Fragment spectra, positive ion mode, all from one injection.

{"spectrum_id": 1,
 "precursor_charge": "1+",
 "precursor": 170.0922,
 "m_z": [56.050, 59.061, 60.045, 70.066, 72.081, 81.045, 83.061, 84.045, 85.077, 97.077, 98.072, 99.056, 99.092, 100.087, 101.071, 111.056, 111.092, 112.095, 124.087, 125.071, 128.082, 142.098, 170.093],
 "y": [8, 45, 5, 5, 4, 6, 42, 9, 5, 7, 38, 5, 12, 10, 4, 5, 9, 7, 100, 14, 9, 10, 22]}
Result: Composition C7H12N3O2+; not identified further. tR 1087 s.
Peak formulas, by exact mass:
  170.093 precursor
  142.098 C6H12N3O+ (CO lost)
  128.082 C5H10N3O+ (C2H2O lost)
  125.071 C6H9N2O+ (CH3NO lost)
  124.087 C6H10N3+ (CH2O2 lost)
  111.092 C6H11N2+ (CHNO2 lost)
  111.056 C5H7N2O+ (C2H5NO lost)
  101.071 C4H9N2O+ (C3H3NO lost)
  100.087 C4H10N3+ (C3H2O2 lost)
  99.092 C5H11N2+ (C2HNO2 lost)
  99.056 C4H7N2O+ (C3H5NO lost)
  98.072 C4H8N3+ (C3H4O2 lost)
  97.077 C5H9N2+ (C2H3NO2 lost)
  85.077 C4H9N2+ (C3H3NO2 lost)
  84.045 C4H6NO+ (C3H6N2O lost)
  83.061 C4H7N2+ (C3H5NO2 lost)
  81.045 C4H5N2+ (C3H7NO2 lost)
  72.081 C4H10N+ (C3H2N2O2 lost)
  70.066 C4H8N+ (C3H4N2O2 lost)
  60.045 C2H6NO+ (C5H6N2O lost)
  59.061 C2H7N2+ (C5H5NO2 lost)
  56.050 C3H6N+ (C4H6N2O2 lost)

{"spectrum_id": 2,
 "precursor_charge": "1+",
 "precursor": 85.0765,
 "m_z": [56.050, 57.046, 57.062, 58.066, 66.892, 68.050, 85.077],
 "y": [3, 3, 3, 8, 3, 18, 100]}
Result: Composition C4H9N2+; not identified further. tR 1089 s.
Possible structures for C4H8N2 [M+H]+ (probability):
  4-aminobutanenitrile, N#CCCCN 0.06
  2-methylpropane-1,3-diimine, CC(C=N)C=N 0.04
  other 0.90
Peak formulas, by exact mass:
  85.077 precursor
  68.050 C4H6N+ (NH3 lost)
  58.066 C3H8N+ (HCN lost)
  57.046 C2H5N2+ (C2H4 lost)
  56.050 C3H6N+ (CH3N lost)

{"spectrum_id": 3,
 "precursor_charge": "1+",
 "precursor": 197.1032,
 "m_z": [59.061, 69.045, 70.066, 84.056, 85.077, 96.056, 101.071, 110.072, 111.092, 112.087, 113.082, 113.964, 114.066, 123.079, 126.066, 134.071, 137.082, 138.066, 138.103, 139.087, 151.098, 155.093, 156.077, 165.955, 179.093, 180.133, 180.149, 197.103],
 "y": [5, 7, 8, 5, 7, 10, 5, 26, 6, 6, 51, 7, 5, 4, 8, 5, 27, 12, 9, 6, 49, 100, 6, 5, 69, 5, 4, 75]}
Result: Likely formula C8H12N4O2 ([M+H]+, ion C8H13N4O2+). tR 1094 s.
Peak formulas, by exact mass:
  197.103 precursor
  179.093 C8H11N4O+ (H2O lost)
  156.077 C6H10N3O2+ (C2H3N lost)
  155.093 C6H11N4O+ (C2H2O lost)
  151.098 C7H11N4+ (CH2O2 lost)
  138.103 C7H12N3+ (CHNO2 lost)
  138.066 C6H8N3O+ (C2H5NO lost)
  137.082 C6H9N4+ (C2H4O2 lost)
  134.071 C7H8N3+ (CH5NO2 lost)
  126.066 C5H8N3O+ (C3H5NO lost)
  114.066 C4H8N3O+ (C4H5NO lost)
  113.082 C4H9N4+ (C4H4O2 lost)
  112.087 C5H10N3+ (C3H3NO2 lost)
  111.092 C6H11N2+ (C2H2N2O2 lost)
  110.072 C5H8N3+ (C3H5NO2 lost)
  101.071 C4H9N2O+ (C4H4N2O lost)
  96.056 C4H6N3+ (C4H7NO2 lost)
  85.077 C4H9N2+ (C4H4N2O2 lost)
  84.056 C3H6N3+ (C5H7NO2 lost)
  70.066 C4H8N+ (C4H5N3O2 lost)
  69.045 C3H5N2+ (C5H8N2O2 lost)
  59.061 C2H7N2+ (C6H6N2O2 lost)

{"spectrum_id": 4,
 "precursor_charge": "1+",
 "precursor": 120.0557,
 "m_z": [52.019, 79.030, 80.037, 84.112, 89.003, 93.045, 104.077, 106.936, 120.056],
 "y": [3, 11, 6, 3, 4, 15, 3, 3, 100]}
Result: Composition C6H6N3+; not identified further. tR 1095 s.
Peak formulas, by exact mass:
  120.056 precursor
  93.045 C5H5N2+ (HCN lost)
  80.037 C4H4N2+•
  79.030 C4H3N2+ (C2H3N lost)
  52.019 C3H2N+ (C3H4N2 lost)

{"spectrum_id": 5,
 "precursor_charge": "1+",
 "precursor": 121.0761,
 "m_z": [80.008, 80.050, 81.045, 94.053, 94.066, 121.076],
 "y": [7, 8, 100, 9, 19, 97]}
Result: Composition C7H9N2+; not identified further. tR 1095 s.
Peak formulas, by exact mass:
  121.076 precursor
  94.066 C6H8N+ (HCN lost)
  81.045 C4H5N2+ (C3H4 lost)
  80.050 C5H6N+ (C2H3N lost)

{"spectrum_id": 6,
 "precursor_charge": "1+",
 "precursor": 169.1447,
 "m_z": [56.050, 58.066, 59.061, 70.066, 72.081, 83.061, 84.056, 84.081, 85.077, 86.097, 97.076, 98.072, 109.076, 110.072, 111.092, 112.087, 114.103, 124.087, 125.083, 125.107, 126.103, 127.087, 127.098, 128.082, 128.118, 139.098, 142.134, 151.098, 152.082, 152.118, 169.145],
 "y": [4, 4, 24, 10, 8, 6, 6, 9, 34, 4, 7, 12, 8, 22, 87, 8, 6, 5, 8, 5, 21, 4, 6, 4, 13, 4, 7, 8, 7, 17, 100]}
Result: Composition C8H17N4+; not identified further. tR 1097 s.
Peak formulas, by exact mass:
  169.145 precursor
  152.118 C8H14N3+ (NH3 lost)
  142.134 C7H16N3+ (HCN lost)
  139.098 C6H11N4+ (C2H6 lost)
  128.118 C6H14N3+ (C2H3N lost)
  127.098 C5H11N4+ (C3H6 lost)
  126.103 C6H12N3+ (C2H5N lost)
  125.107 C7H13N2+ (CH4N2 lost)
  125.083 C5H9N4+ (C3H8 lost)
  124.087 C6H10N3+ (C2H7N lost)
  114.103 C5H12N3+ (C3H5N lost)
  112.087 C5H10N3+ (C3H7N lost)
  111.092 C6H11N2+ (C2H6N2 lost)
  110.072 C5H8N3+ (C3H9N lost)
  109.076 C6H9N2+ (C2H8N2 lost)
  98.072 C4H8N3+ (C4H9N lost)
  97.076 C5H9N2+ (C3H8N2 lost)
  86.097 C5H12N+ (C3H5N3 lost)
  85.077 C4H9N2+ (C4H8N2 lost)
  84.081 C5H10N+ (C3H7N3 lost)
  84.056 C3H6N3+ (C5H11N lost)
  83.061 C4H7N2+ (C4H10N2 lost)
  72.081 C4H10N+ (C4H7N3 lost)
  70.066 C4H8N+ (C4H9N3 lost)
  59.061 C2H7N2+ (C6H10N2 lost)
  58.066 C3H8N+ (C5H9N3 lost)
  56.050 C3H6N+ (C5H11N3 lost)

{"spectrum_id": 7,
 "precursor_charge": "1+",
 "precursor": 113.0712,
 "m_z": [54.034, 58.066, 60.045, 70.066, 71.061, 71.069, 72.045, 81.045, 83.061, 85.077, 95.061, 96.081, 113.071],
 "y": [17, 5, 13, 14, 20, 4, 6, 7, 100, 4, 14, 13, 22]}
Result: Likely formula C5H8N2O ([M+H]+, ion C5H9N2O+). tR 1098 s.
Peak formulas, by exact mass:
  113.071 precursor
  95.061 C5H7N2+ (H2O lost)
  85.077 C4H9N2+ (CO lost)
  83.061 C4H7N2+ (CH2O lost)
  81.045 C4H5N2+ (CH4O lost)
  72.045 C3H6NO+ (C2H3N lost)
  71.061 C3H7N2+ (C2H2O lost)
  70.066 C4H8N+ (HNCO lost)
  60.045 C2H6NO+ (C3H3N lost)
  58.066 C3H8N+ (C2HNO lost)
  54.034 C3H4N+ (C2H5NO lost)

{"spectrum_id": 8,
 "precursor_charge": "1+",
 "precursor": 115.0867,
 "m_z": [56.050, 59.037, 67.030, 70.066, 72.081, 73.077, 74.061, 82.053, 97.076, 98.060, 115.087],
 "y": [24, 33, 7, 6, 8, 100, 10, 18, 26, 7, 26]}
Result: Likely formula C5H10N2O ([M+H]+, ion C5H11N2O+). tR 1098 s.
Peak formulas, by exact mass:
  115.087 precursor
  98.060 C5H8NO+ (NH3 lost)
  97.076 C5H9N2+ (H2O lost)
  74.061 C3H8NO+ (C2H3N lost)
  73.077 C3H9N2+ (C2H2O lost)
  72.081 C4H10N+ (HNCO lost)
  70.066 C4H8N+ (CH3NO lost)
  67.030 C3H3N2+ (C2H8O lost)
  56.050 C3H6N+ (C2H5NO lost)

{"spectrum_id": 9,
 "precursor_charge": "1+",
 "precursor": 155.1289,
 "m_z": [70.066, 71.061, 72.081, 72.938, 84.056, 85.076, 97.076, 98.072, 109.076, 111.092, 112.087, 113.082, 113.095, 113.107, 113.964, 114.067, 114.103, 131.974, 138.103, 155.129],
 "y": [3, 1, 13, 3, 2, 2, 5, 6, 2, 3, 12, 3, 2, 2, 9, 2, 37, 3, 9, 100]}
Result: Composition C7H15N4+; not identified further. tR 1101 s.
Peak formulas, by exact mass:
  155.129 precursor
  138.103 C7H12N3+ (NH3 lost)
  114.103 C5H12N3+ (C2H3N lost)
  113.107 C6H13N2+ (CH2N2 lost)
  113.082 C4H9N4+ (C3H6 lost)
  112.087 C5H10N3+ (C2H5N lost)
  111.092 C6H11N2+ (CH4N2 lost)
  109.076 C6H9N2+ (CH6N2 lost)
  98.072 C4H8N3+ (C3H7N lost)
  97.076 C5H9N2+ (C2H6N2 lost)
  85.076 C4H9N2+ (C3H6N2 lost)
  84.056 C3H6N3+ (C4H9N lost)
  72.081 C4H10N+ (C3H5N3 lost)
  71.061 C3H7N2+ (C4H8N2 lost)
  70.066 C4H8N+ (C3H7N3 lost)

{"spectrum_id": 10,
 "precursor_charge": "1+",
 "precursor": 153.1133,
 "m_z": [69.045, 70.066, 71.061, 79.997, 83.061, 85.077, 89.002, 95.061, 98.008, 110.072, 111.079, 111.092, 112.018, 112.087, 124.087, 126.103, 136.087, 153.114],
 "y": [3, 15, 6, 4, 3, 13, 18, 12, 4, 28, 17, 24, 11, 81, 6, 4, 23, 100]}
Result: Composition C7H13N4+; not identified further. tR 1102 s.
Peak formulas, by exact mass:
  153.114 precursor
  136.087 C7H10N3+ (NH3 lost)
  126.103 C6H12N3+ (HCN lost)
  124.087 C6H10N3+ (CH3N lost)
  112.087 C5H10N3+ (C2H3N lost)
  111.092 C6H11N2+ (CH2N2 lost)
  110.072 C5H8N3+ (C2H5N lost)
  95.061 C5H7N2+ (C2H6N2 lost)
  85.077 C4H9N2+ (C3H4N2 lost)
  83.061 C4H7N2+ (C3H6N2 lost)
  71.061 C3H7N2+ (C4H6N2 lost)
  70.066 C4H8N+ (C3H5N3 lost)
  69.045 C3H5N2+ (C4H8N2 lost)

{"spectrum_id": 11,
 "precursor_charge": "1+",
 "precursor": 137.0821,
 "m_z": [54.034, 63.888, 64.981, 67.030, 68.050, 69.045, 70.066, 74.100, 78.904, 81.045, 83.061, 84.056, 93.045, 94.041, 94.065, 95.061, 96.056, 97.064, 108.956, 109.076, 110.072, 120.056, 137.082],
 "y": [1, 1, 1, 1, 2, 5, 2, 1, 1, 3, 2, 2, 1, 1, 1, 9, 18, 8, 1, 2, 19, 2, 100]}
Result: Composition C6H9N4+; not identified further. tR 1103 s.
Peak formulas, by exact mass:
  137.082 precursor
  120.056 C6H6N3+ (NH3 lost)
  110.072 C5H8N3+ (HCN lost)
  96.056 C4H6N3+ (C2H3N lost)
  95.061 C5H7N2+ (CH2N2 lost)
  94.041 C4H4N3+ (C2H5N lost)
  93.045 C5H5N2+ (CH4N2 lost)
  84.056 C3H6N3+ (C3H3N lost)
  83.061 C4H7N2+ (C2H2N2 lost)
  81.045 C4H5N2+ (C2H4N2 lost)
  70.066 C4H8N+ (C2HN3 lost)
  69.045 C3H5N2+ (C3H4N2 lost)
  68.050 C4H6N+ (C2H3N3 lost)
  67.030 C3H3N2+ (C3H6N2 lost)
  54.034 C3H4N+ (C3H5N3 lost)

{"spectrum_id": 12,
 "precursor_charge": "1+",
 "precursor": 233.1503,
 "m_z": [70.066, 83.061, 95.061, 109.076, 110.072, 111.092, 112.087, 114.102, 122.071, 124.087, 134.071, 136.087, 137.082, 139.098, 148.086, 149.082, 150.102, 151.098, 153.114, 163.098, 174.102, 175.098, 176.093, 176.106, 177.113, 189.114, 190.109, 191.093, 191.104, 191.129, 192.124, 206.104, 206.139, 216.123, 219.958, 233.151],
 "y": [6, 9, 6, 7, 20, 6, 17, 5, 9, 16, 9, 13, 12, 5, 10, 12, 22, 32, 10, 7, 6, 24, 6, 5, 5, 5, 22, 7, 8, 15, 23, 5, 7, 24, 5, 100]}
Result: Composition C11H17N6+; not identified further. Another ion of the same compound would help confirm this. tR 1105 s.
Peak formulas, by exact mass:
  233.151 precursor
  192.124 C9H14N5+ (C2H3N lost)
  191.129 C10H15N4+ (CH2N2 lost)
  191.104 C8H11N6+ (C3H6 lost)
  190.109 C9H12N5+ (C2H5N lost)
  189.114 C10H13N4+ (CH4N2 lost)
  176.106 C9H12N4+•
  176.093 C8H10N5+ (C3H7N lost)
  175.098 C9H11N4+ (C2H6N2 lost)
  174.102 C10H12N3+ (CH5N3 lost)
  163.098 C8H11N4+ (C3H6N2 lost)
  153.114 C7H13N4+ (C4H4N2 lost)
  151.098 C7H11N4+ (C4H6N2 lost)
  150.102 C8H12N3+ (C3H5N3 lost)
  149.082 C7H9N4+ (C4H8N2 lost)
  139.098 C6H11N4+ (C5H6N2 lost)
  137.082 C6H9N4+ (C5H8N2 lost)
  136.087 C7H10N3+ (C4H7N3 lost)
  134.071 C7H8N3+ (C4H9N3 lost)
  124.087 C6H10N3+ (C5H7N3 lost)
  122.071 C6H8N3+ (C5H9N3 lost)
  114.102 C5H12N3+ (C6H5N3 lost)
  112.087 C5H10N3+ (C6H7N3 lost)
  111.092 C6H11N2+ (C5H6N4 lost)
  110.072 C5H8N3+ (C6H9N3 lost)
  109.076 C6H9N2+ (C5H8N4 lost)
  95.061 C5H7N2+ (C6H10N4 lost)
  83.061 C4H7N2+ (C7H10N4 lost)
  70.066 C4H8N+ (C7H9N5 lost)

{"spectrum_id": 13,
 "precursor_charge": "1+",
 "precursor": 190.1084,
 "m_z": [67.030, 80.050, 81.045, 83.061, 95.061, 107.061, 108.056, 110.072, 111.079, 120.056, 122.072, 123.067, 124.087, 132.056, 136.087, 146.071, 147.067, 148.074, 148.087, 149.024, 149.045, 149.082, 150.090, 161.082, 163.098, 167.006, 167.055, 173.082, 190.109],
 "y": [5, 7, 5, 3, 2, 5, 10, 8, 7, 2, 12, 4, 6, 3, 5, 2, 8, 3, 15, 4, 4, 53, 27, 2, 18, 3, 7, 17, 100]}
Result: Composition C9H12N5+; not identified further. tR 1106 s.
Peak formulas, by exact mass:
  190.109 precursor
  173.082 C9H9N4+ (NH3 lost)
  163.098 C8H11N4+ (HCN lost)
  161.082 C8H9N4+ (CH3N lost)
  150.090 C7H10N4+•
  149.082 C7H9N4+ (C2H3N lost)
  148.087 C8H10N3+ (CH2N2 lost)
  147.067 C7H7N4+ (C2H5N lost)
  146.071 C8H8N3+ (CH4N2 lost)
  136.087 C7H10N3+ (C2H2N2 lost)
  132.056 C7H6N3+ (C2H6N2 lost)
  124.087 C6H10N3+ (C3H2N2 lost)
  123.067 C5H7N4+ (C4H5N lost)
  122.072 C6H8N3+ (C3H4N2 lost)
  120.056 C6H6N3+ (C3H6N2 lost)
  110.072 C5H8N3+ (C4H4N2 lost)
  108.056 C5H6N3+ (C4H6N2 lost)
  107.061 C6H7N2+ (C3H5N3 lost)
  95.061 C5H7N2+ (C4H5N3 lost)
  83.061 C4H7N2+ (C5H5N3 lost)
  81.045 C4H5N2+ (C5H7N3 lost)
  80.050 C5H6N+ (C4H6N4 lost)
  67.030 C3H3N2+ (C6H9N3 lost)

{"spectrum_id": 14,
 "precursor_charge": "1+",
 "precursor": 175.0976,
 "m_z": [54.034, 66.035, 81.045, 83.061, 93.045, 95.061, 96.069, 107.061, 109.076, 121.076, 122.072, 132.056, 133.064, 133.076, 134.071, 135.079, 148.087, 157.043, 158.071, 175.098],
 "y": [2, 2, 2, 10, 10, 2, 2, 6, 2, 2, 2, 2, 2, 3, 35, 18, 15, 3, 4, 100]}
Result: Composition C9H11N4+; not identified further. tR 1107 s.
Peak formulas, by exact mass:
  175.098 precursor
  158.071 C9H8N3+ (NH3 lost)
  148.087 C8H10N3+ (HCN lost)
  135.079 C7H9N3+•
  134.071 C7H8N3+ (C2H3N lost)
  133.076 C8H9N2+ (CH2N2 lost)
  132.056 C7H6N3+ (C2H5N lost)
  122.072 C6H8N3+ (C3H3N lost)
  121.076 C7H9N2+ (C2H2N2 lost)
  109.076 C6H9N2+ (C3H2N2 lost)
  107.061 C6H7N2+ (C3H4N2 lost)
  95.061 C5H7N2+ (C4H4N2 lost)
  93.045 C5H5N2+ (C4H6N2 lost)
  83.061 C4H7N2+ (C5H4N2 lost)
  81.045 C4H5N2+ (C5H6N2 lost)
  66.035 C4H4N+ (C5H7N3 lost)
  54.034 C3H4N+ (C6H7N3 lost)

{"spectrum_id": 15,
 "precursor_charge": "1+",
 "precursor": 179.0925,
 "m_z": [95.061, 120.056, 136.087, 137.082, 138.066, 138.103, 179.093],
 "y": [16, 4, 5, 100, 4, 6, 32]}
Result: Composition C8H11N4O+; not identified further. tR 1108 s.
Peak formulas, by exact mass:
  179.093 precursor
  138.066 C6H8N3O+ (C2H3N lost)
  137.082 C6H9N4+ (C2H2O lost)
  136.087 C7H10N3+ (HNCO lost)
  120.056 C6H6N3+ (C2H5NO lost)
  95.061 C5H7N2+ (C3H4N2O lost)

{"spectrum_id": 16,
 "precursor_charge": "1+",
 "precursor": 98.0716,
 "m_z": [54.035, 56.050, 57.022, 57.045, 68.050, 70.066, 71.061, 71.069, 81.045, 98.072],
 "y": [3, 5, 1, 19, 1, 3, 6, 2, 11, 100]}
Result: Composition C4H8N3+; not identified further. tR 1109 s.
Peak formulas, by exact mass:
  98.072 precursor
  81.045 C4H5N2+ (NH3 lost)
  71.061 C3H7N2+ (HCN lost)
  57.045 C2H5N2+ (C2H3N lost)
  56.050 C3H6N+ (CH2N2 lost)
  54.035 C3H4N+ (CH4N2 lost)

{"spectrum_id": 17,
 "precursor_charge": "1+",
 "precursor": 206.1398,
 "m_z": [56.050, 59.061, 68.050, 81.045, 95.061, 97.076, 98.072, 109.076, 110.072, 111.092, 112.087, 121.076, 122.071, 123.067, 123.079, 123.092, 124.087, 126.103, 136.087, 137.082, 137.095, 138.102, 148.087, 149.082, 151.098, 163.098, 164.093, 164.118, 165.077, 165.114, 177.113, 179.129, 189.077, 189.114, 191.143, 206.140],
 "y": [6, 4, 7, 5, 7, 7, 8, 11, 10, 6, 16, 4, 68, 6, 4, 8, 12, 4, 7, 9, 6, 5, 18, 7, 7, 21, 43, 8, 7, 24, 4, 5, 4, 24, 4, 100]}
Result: Composition C10H16N5+; not identified further. tR 1111 s.
Peak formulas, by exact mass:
  206.140 precursor
  189.114 C10H13N4+ (NH3 lost)
  179.129 C9H15N4+ (HCN lost)
  165.114 C8H13N4+ (C2H3N lost)
  164.118 C9H14N3+ (CH2N2 lost)
  164.093 C7H10N5+ (C3H6 lost)
  163.098 C8H11N4+ (C2H5N lost)
  151.098 C7H11N4+ (C3H5N lost)
  149.082 C7H9N4+ (C3H7N lost)
  148.087 C8H10N3+ (C2H6N2 lost)
  138.102 C7H12N3+ (C3H4N2 lost)
  137.082 C6H9N4+ (C4H7N lost)
  136.087 C7H10N3+ (C3H6N2 lost)
  126.103 C6H12N3+ (C4H4N2 lost)
  124.087 C6H10N3+ (C4H6N2 lost)
  123.092 C7H11N2+ (C3H5N3 lost)
  123.067 C5H7N4+ (C5H9N lost)
  122.071 C6H8N3+ (C4H8N2 lost)
  121.076 C7H9N2+ (C3H7N3 lost)
  112.087 C5H10N3+ (C5H6N2 lost)
  111.092 C6H11N2+ (C4H5N3 lost)
  110.072 C5H8N3+ (C5H8N2 lost)
  109.076 C6H9N2+ (C4H7N3 lost)
  98.072 C4H8N3+ (C6H8N2 lost)
  97.076 C5H9N2+ (C5H7N3 lost)
  95.061 C5H7N2+ (C5H9N3 lost)
  81.045 C4H5N2+ (C6H11N3 lost)
  68.050 C4H6N+ (C6H10N4 lost)
  59.061 C2H7N2+ (C8H9N3 lost)
  56.050 C3H6N+ (C7H10N4 lost)

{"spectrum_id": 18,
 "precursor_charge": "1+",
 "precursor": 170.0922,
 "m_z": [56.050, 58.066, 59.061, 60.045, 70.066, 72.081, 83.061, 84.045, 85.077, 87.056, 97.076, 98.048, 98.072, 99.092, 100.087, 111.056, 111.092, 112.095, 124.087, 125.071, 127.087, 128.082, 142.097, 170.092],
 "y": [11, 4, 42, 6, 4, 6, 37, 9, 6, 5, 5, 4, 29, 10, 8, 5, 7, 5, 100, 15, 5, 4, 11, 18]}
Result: Composition C7H12N3O2+; not identified further. tR 1111 s.
Peak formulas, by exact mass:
  170.092 precursor
  142.097 C6H12N3O+ (CO lost)
  128.082 C5H10N3O+ (C2H2O lost)
  127.087 C6H11N2O+ (HNCO lost)
  125.071 C6H9N2O+ (CH3NO lost)
  124.087 C6H10N3+ (CH2O2 lost)
  111.092 C6H11N2+ (CHNO2 lost)
  111.056 C5H7N2O+ (C2H5NO lost)
  100.087 C4H10N3+ (C3H2O2 lost)
  99.092 C5H11N2+ (C2HNO2 lost)
  98.072 C4H8N3+ (C3H4O2 lost)
  97.076 C5H9N2+ (C2H3NO2 lost)
  87.056 C3H7N2O+ (C4H5NO lost)
  85.077 C4H9N2+ (C3H3NO2 lost)
  84.045 C4H6NO+ (C3H6N2O lost)
  83.061 C4H7N2+ (C3H5NO2 lost)
  72.081 C4H10N+ (C3H2N2O2 lost)
  70.066 C4H8N+ (C3H4N2O2 lost)
  60.045 C2H6NO+ (C5H6N2O lost)
  59.061 C2H7N2+ (C5H5NO2 lost)
  58.066 C3H8N+ (C4H4N2O2 lost)
  56.050 C3H6N+ (C4H6N2O2 lost)

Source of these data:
Mass spectrometer: Q Exactive
Sample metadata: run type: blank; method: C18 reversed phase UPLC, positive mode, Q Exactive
Dataset: Massive Cotton pos gutcontent faeces
